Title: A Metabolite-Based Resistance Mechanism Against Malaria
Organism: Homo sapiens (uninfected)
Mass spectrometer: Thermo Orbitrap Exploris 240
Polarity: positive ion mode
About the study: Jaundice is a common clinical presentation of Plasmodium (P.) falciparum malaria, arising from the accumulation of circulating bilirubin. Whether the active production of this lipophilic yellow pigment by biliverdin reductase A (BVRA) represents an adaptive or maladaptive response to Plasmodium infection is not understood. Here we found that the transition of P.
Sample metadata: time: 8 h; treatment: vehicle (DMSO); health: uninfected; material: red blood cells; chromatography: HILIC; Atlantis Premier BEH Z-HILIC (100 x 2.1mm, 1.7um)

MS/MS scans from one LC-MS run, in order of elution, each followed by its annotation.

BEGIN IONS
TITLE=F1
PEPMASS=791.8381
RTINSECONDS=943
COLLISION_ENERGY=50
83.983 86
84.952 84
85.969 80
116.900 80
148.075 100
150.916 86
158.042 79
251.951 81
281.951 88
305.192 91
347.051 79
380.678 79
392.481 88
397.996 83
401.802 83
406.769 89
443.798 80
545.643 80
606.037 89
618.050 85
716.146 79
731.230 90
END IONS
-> Not annotated.

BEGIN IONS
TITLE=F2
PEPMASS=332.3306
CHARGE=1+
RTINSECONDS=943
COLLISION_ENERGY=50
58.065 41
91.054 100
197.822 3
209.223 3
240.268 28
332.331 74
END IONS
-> Composition C23H42N+; not identified further.
Peak formulas, by exact mass: 58.065 = C3H8N+ | 91.054 = C7H7+ | 240.268 = C16H34N+ loss of C7H8 | 332.331 = precursor

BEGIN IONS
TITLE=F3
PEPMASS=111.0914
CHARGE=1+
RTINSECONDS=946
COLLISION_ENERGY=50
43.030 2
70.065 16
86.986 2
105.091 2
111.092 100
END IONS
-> Composition C6H11N2+; not identified further.
Peak formulas, by exact mass: 70.065 = C4H8N+ loss of C2H3N | 111.092 = precursor

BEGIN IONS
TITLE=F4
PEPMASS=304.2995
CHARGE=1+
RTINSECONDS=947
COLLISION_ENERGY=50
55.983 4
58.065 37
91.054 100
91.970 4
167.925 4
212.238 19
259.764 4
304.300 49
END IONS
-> Composition C21H38N+; not identified further.
Peak formulas, by exact mass: 58.065 = C3H8N+ | 91.054 = C7H7+ | 212.238 = C14H30N+ loss of C7H8 | 304.300 = precursor

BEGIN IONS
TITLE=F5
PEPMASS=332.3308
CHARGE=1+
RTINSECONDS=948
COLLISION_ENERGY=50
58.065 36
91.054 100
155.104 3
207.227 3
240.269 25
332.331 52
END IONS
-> Composition C23H42N+; not identified further.
Peak formulas, by exact mass: 58.065 = C3H8N+ | 91.054 = C7H7+ | 240.269 = C16H34N+ loss of C7H8 | 332.331 = precursor

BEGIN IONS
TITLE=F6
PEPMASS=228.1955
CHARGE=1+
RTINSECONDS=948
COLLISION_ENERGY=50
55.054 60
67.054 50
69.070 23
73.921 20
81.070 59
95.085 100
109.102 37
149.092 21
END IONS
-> Composition C13H26NO2+; not identified further.
Peak formulas, by exact mass: 55.054 = C4H7+ | 67.054 = C5H7+ | 69.070 = C5H9+ | 81.070 = C6H9+ | 95.085 = C7H11+ | 109.102 = C8H13+

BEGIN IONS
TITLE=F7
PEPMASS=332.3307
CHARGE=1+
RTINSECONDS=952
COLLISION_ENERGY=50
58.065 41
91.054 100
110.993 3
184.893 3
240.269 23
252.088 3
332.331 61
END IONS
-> Benzyl-dimethyl-tetradecylammonium, CCCCCCCCCCCCCC[N+](C)(C)Cc1ccccc1 or a close isomer (C23H42N, [M]+).
Peak formulas, by exact mass: 58.065 = C3H8N+ | 91.054 = C7H7+ | 240.269 = C16H34N+ loss of C7H8 | 332.331 = precursor
Candidates for C23H42N [M]+, with the chance of each: Benzyl-dimethyl-tetradecylammonium, CCCCCCCCCCCCCC[N+](C)(C)Cc1ccccc1 96% | not listed 4%

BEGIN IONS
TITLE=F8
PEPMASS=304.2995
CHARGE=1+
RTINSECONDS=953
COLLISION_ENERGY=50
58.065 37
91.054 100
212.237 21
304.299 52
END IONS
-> Benzododecinium, CCCCCCCCCCCC[N+](C)(C)Cc1ccccc1 or a close isomer (C21H38N, [M]+).
Peak formulas, by exact mass: 58.065 = C3H8N+ | 91.054 = C7H7+ | 212.237 = C14H30N+ loss of C7H8 | 304.299 = precursor
Candidates for C21H38N [M]+, with the chance of each: Benzododecinium, CCCCCCCCCCCC[N+](C)(C)Cc1ccccc1 97% | not listed 3%

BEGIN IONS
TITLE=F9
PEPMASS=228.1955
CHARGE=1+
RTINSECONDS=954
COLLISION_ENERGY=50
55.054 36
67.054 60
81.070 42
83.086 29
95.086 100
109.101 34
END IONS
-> Composition C13H26NO2+; not identified further.
Peak formulas, by exact mass: 55.054 = C4H7+ | 67.054 = C5H7+ | 81.070 = C6H9+ | 83.086 = C6H11+ | 95.086 = C7H11+ | 109.101 = C8H13+

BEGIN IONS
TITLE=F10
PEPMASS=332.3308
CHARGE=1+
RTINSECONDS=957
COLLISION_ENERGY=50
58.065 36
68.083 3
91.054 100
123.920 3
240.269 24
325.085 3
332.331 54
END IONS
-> Composition C23H42N+; not identified further.
Peak formulas, by exact mass: 58.065 = C3H8N+ | 91.054 = C7H7+ | 240.269 = C16H34N+ loss of C7H8 | 332.331 = precursor

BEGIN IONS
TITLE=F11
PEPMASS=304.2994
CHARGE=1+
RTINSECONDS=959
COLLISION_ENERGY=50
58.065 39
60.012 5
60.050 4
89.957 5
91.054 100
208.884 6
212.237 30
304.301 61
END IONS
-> Composition C21H38N+; not identified further.
Peak formulas, by exact mass: 58.065 = C3H8N+ | 91.054 = C7H7+ | 212.237 = C14H30N+ loss of C7H8 | 304.301 = precursor

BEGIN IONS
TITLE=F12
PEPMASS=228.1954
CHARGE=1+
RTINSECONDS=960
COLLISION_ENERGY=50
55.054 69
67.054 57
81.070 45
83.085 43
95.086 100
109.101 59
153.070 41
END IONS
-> Composition C13H26NO2+; not identified further.
Peak formulas, by exact mass: 55.054 = C4H7+ | 67.054 = C5H7+ | 81.070 = C6H9+ | 83.085 = C6H11+ | 95.086 = C7H11+ | 109.101 = C8H13+
